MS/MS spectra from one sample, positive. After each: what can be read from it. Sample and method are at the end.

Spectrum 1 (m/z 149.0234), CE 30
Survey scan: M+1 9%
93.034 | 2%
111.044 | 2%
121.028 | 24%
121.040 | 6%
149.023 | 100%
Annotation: Ion formula C8H5O3+; adduct and structure open. (p = 1.00). tR 8.4 min.
Peak formulas, by exact mass: 93.034 = C6H5O+ (C2O2 lost); 121.028 = C7H5O2+ (CO lost); 149.023 = C8H5O3+ (precursor)

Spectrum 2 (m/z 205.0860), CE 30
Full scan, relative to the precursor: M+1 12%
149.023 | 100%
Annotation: Ion formula C12H13O3+; adduct and structure open. (p = 0.99). tR 8.4 min.
Peak formulas, by exact mass: 149.023 = C8H5O3+ (C4H8 lost)

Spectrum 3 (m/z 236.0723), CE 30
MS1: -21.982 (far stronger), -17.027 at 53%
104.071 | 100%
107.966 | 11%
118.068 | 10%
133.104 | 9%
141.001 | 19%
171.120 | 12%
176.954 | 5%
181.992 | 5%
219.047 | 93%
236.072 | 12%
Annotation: No confident match or formula. tR 8.4 min.

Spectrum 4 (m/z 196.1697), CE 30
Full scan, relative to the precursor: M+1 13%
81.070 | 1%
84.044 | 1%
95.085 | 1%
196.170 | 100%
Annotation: Ion formula C12H22NO+; adduct and structure open. (p = 1.00). tR 8.4 min.
Peak formulas, by exact mass: 81.070 = C6H9+; 84.044 = C4H6NO+; 95.085 = C7H11+; 196.170 = C12H22NO+ (precursor)

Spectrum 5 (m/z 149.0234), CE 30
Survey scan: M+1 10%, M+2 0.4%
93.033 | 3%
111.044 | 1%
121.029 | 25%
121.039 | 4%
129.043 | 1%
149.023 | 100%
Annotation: Ion formula C8H5O3+; adduct and structure open. (p = 1.00). tR 8.4 min.
Peak formulas, by exact mass: 93.033 = C6H5O+ (C2O2 lost); 121.029 = C7H5O2+ (CO lost); 149.023 = C8H5O3+ (precursor)

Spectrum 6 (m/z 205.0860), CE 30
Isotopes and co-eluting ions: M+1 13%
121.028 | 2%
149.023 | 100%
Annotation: Ion formula C12H13O3+; adduct and structure open. Possibly formed in the source. (p = 0.97). tR 8.4 min.
Peak formulas, by exact mass: 149.023 = C8H5O3+ (C4H8 lost)

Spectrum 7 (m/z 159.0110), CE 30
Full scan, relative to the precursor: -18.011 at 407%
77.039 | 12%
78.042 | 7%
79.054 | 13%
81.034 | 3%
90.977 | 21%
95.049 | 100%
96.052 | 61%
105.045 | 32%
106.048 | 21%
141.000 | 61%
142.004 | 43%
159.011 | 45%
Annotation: [M+H]+ of C6H6O3S: Benzenesulfonic acid, O=S(=O)(O)c1ccccc1. (p = 0.96). tR 8.4 min.
Chance of each structure for C6H6O3S [M+H]+: Benzenesulfonic acid, O=S(=O)(O)c1ccccc1 (0.96); none of these (0.04)
Peak formulas, by exact mass: 77.039 = C6H5+ phenyl; 79.054 = C6H7+ (*c1ccccc1); 95.049 = C6H7O+ (O2S lost); 141.000 = C6H5O2S+ (H2O lost); 159.011 = C6H7O3S+ (precursor)

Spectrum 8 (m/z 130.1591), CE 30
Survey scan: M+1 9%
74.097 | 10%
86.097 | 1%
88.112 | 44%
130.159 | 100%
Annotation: Ion formula C8H20N+; adduct and structure open. (p = 1.00). tR 8.4 min.
Peak formulas, by exact mass: 74.097 = C4H12N+ (C4H8 lost); 88.112 = C5H14N+ (C3H6 lost); 130.159 = C8H20N+ (precursor)

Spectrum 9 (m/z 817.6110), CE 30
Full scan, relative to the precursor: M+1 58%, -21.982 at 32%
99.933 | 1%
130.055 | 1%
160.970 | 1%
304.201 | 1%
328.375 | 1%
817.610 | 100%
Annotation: Unassigned. tR 8.5 min.

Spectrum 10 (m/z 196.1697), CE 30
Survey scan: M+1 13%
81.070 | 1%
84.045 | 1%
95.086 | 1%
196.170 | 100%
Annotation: Ion formula C12H22NO+; adduct and structure open. (p = 1.00). tR 8.5 min.
Peak formulas, by exact mass: 81.070 = C6H9+; 84.045 = C4H6NO+; 95.086 = C7H11+; 196.170 = C12H22NO+ (precursor)

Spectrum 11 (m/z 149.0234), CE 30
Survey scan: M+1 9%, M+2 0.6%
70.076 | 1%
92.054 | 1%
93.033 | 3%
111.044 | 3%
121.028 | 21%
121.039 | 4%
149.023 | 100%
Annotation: Ion formula C8H5O3+; adduct and structure open. (p = 1.00). tR 8.5 min.
Peak formulas, by exact mass: 93.033 = C6H5O+ (C2O2 lost); 121.028 = C7H5O2+ (CO lost); 149.023 = C8H5O3+ (precursor)

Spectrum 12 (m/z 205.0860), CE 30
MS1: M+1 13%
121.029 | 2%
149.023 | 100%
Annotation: Ion formula C12H13O3+; adduct and structure open. Possibly formed in the source. (p = 0.97). tR 8.5 min.
Peak formulas, by exact mass: 149.023 = C8H5O3+ (C4H8 lost)

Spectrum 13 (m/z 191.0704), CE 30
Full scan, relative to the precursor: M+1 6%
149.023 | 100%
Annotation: Ion formula C11H11O3+; adduct and structure open. (p = 0.99). tR 8.5 min.
Chance of each structure for C11H12O4 [M+H-H2O]+: 2-propoxycarbonylbenzoic acid, CCCOC(=O)c1ccccc1C(=O)O (0.40); none of these (0.60)
Peak formulas, by exact mass: 149.023 = C8H5O3+ (C3H6 lost)

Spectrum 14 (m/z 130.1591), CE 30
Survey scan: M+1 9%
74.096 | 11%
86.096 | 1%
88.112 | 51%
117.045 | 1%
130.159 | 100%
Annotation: Ion formula C8H20N+; adduct and structure open. (p = 1.00). tR 8.5 min.
Peak formulas, by exact mass: 74.096 = C4H12N+ (C4H8 lost); 88.112 = C5H14N+ (C3H6 lost); 130.159 = C8H20N+ (precursor)

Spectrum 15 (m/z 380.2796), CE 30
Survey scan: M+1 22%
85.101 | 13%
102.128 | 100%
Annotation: Ion formula C22H38NO4+; adduct and structure open. (p = 0.92). tR 8.5 min.
Peak formulas, by exact mass: 85.101 = C6H13+; 102.128 = C6H16N+

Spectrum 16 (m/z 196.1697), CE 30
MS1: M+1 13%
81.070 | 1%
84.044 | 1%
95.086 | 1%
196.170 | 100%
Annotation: Ion formula C12H22NO+; adduct and structure open. (p = 1.00). tR 8.5 min.
Peak formulas, by exact mass: 81.070 = C6H9+; 84.044 = C4H6NO+; 95.086 = C7H11+; 196.170 = C12H22NO+ (precursor)

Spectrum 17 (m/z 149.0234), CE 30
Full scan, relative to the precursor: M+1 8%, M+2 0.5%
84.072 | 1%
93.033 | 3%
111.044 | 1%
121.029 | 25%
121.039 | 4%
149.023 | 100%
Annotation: Ion formula C8H5O3+; adduct and structure open. (p = 1.00). tR 8.5 min.
Peak formulas, by exact mass: 93.033 = C6H5O+ (C2O2 lost); 121.029 = C7H5O2+ (CO lost); 149.023 = C8H5O3+ (precursor)

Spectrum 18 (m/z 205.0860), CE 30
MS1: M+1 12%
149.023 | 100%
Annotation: Ion formula C12H13O3+; adduct and structure open. Possibly formed in the source. (p = 0.97). tR 8.5 min.
Peak formulas, by exact mass: 149.023 = C8H5O3+ (C4H8 lost)

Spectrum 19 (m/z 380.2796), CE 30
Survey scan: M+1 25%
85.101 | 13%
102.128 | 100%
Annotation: Ion formula C22H38NO4+; adduct and structure open. (p = 0.93). tR 8.5 min.
Peak formulas, by exact mass: 85.101 = C6H13+; 102.128 = C6H16N+

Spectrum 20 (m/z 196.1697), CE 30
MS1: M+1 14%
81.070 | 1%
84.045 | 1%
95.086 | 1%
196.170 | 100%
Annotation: Ion formula C12H22NO+; adduct and structure open. (p = 1.00). tR 8.5 min.
Peak formulas, by exact mass: 81.070 = C6H9+; 84.045 = C4H6NO+; 95.086 = C7H11+; 196.170 = C12H22NO+ (precursor)

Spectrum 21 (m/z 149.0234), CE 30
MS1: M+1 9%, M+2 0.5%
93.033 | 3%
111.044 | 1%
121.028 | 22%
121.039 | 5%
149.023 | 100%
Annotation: Ion formula C8H5O3+; adduct and structure open. (p = 1.00). tR 8.5 min.
Peak formulas, by exact mass: 93.033 = C6H5O+ (C2O2 lost); 121.028 = C7H5O2+ (CO lost); 149.023 = C8H5O3+ (precursor)

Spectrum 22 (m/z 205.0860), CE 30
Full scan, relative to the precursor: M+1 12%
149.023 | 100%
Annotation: Ion formula C12H13O3+; adduct and structure open. (p = 0.98). tR 8.6 min.
Peak formulas, by exact mass: 149.023 = C8H5O3+ (C4H8 lost)

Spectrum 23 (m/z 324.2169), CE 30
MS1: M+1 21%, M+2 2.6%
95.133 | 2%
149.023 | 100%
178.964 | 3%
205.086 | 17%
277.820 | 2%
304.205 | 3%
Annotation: Ion formula C18H30NO4+; adduct and structure open. (p = 0.97). tR 8.6 min.
Peak formulas, by exact mass: 149.023 = C8H5O3+

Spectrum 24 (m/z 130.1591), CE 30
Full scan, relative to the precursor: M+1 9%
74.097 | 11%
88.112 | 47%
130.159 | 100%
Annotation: Ion formula C8H20N+; adduct and structure open. (p = 1.00). tR 8.6 min.
Peak formulas, by exact mass: 74.097 = C4H12N+ (C4H8 lost); 88.112 = C5H14N+ (C3H6 lost); 130.159 = C8H20N+ (precursor)

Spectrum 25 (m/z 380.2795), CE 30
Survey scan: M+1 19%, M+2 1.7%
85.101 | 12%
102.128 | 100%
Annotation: Ion formula C22H38NO4+; adduct and structure open. (p = 0.94). tR 8.6 min.
Peak formulas, by exact mass: 85.101 = C6H13+; 102.128 = C6H16N+

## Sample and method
Organism: Homo sapiens
Mass spectrometer: Thermo Q Exactive HF hybrid Orbitrap
Study design: Human iPSC-derived cardiomyocytes with HADHA mutation or knockout were compared with wild type after fatty acid supplementation. Untargeted lipidomics was used to study fatty acid oxidation defects and cardiolipin remodeling.
Mass range: lowmz
Treatment: fatty acid supplementation
Material: iPSC-derived cardiomyocytes
Time: 6 days
Genotype: HADHA mutant
Method: reversed phase C18, positive mode
Project: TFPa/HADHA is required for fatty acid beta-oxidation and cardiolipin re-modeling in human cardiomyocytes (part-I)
